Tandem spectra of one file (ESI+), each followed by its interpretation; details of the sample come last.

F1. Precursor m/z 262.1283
99.0448:34[C5H7O2+ (C6H13NO4 lost)] 100.0774:21 110.0606:36[C6H8NO+ (C5H12O5 lost)] 112.0764:20[C6H10NO+ (C5H10O5 lost)] 120.0818:59[C8H10N+ (C3H10O6 lost)] 128.0706:100[C6H10NO2+ (C5H10O4 lost)] 131.0479:20 136.0780:24 144.0990:13 174.0944:14
Annotation: Composition C11H20NO6+; not identified further. Estimated probability 0.94. Observed at 0.5 min.
Possible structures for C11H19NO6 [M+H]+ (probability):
- COC1OC(C)C(O)C(NC(C)=O)C1OC(C)=O (8%)
- COC1OC(C)C(OC(C)=O)C(NC(C)=O)C1O (8%)
- COC1C(C)OC(O)C(OC(C)=O)C1NC(C)=O (5%)
- something else (79%)

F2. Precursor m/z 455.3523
109.1017:42[C8H13+] 119.0866:21[C9H11+] 133.1035:19 140.0672:19 183.1021:100[C10H15O3+] 184.0884:35[C13H12O+•] 189.1632:25[C14H21+] 201.1648:20[C15H21+] 203.1798:18[C15H23+] 411.3457:21
Annotation: Composition C30H47O3+; not identified further. Estimated probability 0.98. Observed at 5.9 min.
Possible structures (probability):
- Corosolic acid, CC1CCC2(C(=O)O)CCC3(C)C(=CCC4C5(C)CC(O)C(O)C(C)(C)C5CCC43C)C2C1C as [M+H-H2O]+ (7%)
- Echinocystic acid, CC1(C)CCC2(C(=O)O)C(O)CC3(C)C(=CCC4C5(C)CCC(O)C(C)(C)C5CCC43C)C2C1 as [M+H-H2O]+ (5%)
- Abruslactone A, CC12CC(OC1=O)C1(C)CCC3(C)C(=CCC4C5(C)CCC(O)C(C)(C)C5CCC43C)C1C2 as [M+H]+ (4%)
- 3-Hydroxy-11-ursen-28,13-olide, CC1CCC23CCC4(C)C5(C)CCC6C(C)(C)C(O)CCC6(C)C5C=CC4(OC2=O)C3C1C as [M+H]+ (3%)
- something else (81%)

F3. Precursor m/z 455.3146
111.0811:45[C7H11O+] 119.0864:23[C9H11+] 123.0810:100[C8H11O+] 175.1488:32[C13H19+] 185.1336:31[C14H17+] 187.1469:33 191.1429:33[C13H19O+] 217.1581:29[C15H21O+] 391.2968:39 407.2956:21[C28H39O2+ (CH4O2 lost)]
Annotation: Composition C29H43O4+; not identified further. Estimated probability 1.00. Observed at 6.3 min.

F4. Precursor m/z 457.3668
107.0891:84 135.1172:92[C10H15+] 147.1173:100[C11H15+] 149.1329:78[C11H17+] 159.1185:79 161.1326:82[C12H17+] 175.1483:85[C13H19+] 201.1633:83[C15H21+] 203.1774:78 219.1740:85[C15H23O+]
Annotation: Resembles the [M+H]+ spectrum of Soyaspongenol C (CC1(C)C=CC2(C)CCC3(C)C(=CCC4C5(C)CCC(O)C(C)(CO)C5CCC43C)C2C1, m/z 441.3727); the precursor differs by +O. Ion C30H49O3+, neutral C30H48O3. Most simply an extra oxygen (hydroxylated or oxidized form), position undetermined. The scaffold is a hypothesis. Observed at 6.5 min.

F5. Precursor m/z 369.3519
95.0872:54 133.1010:66[C10H13+] 149.1318:66[C11H17+] 161.1320:59[C12H17+] 175.1489:73[C13H19+ (C14H26 lost)] 189.1640:100[C14H21+ (C13H24 lost)] 201.1632:51[C15H21+ (C12H24 lost)] 203.1790:76[C15H23+ (C12H22 lost)] 215.1813:47 369.3528:77[precursor]
Annotation: Composition C27H45+; not identified further. Estimated probability 0.92. Observed at 8.2 min.

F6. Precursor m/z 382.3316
128.0713:22[C6H10NO2+] 140.0712:57[C7H10NO2+] 149.0086:7 165.0889:9 254.2860:15 310.8088:9 318.3172:8[C22H40N+ (CH2O2 + H2O lost)] 320.3285:9 364.3210:24[C23H42NO2+ (H2O lost)] 382.3315:100[precursor]
Annotation: Composition C23H44NO3+; not identified further. Estimated probability 0.93. Observed at 8.7 min.

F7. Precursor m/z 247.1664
107.0609:10[C6H7N2+ (C6H12N4 lost)] 124.0865:100[C6H10N3+ (C6H9N3 lost)] 148.0869:45[C8H10N3+ (C4H9N3 lost)] 159.0916:7[C10H11N2+ (C2H8N4 lost)] 163.0843:8 163.1028:7 165.1061:7 187.0890:8 189.1228:15 205.1084:8
Annotation: Composition C12H19N6+; not identified further. Estimated probability 0.98. Observed at 12.1 min.

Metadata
Organism or sample type: Mus musculus
Mass spectrometer: impact
Extract: methanol-water (1:1)
Health: healthy
Method: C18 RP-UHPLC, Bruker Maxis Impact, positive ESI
Material: caecum tissue
Dataset: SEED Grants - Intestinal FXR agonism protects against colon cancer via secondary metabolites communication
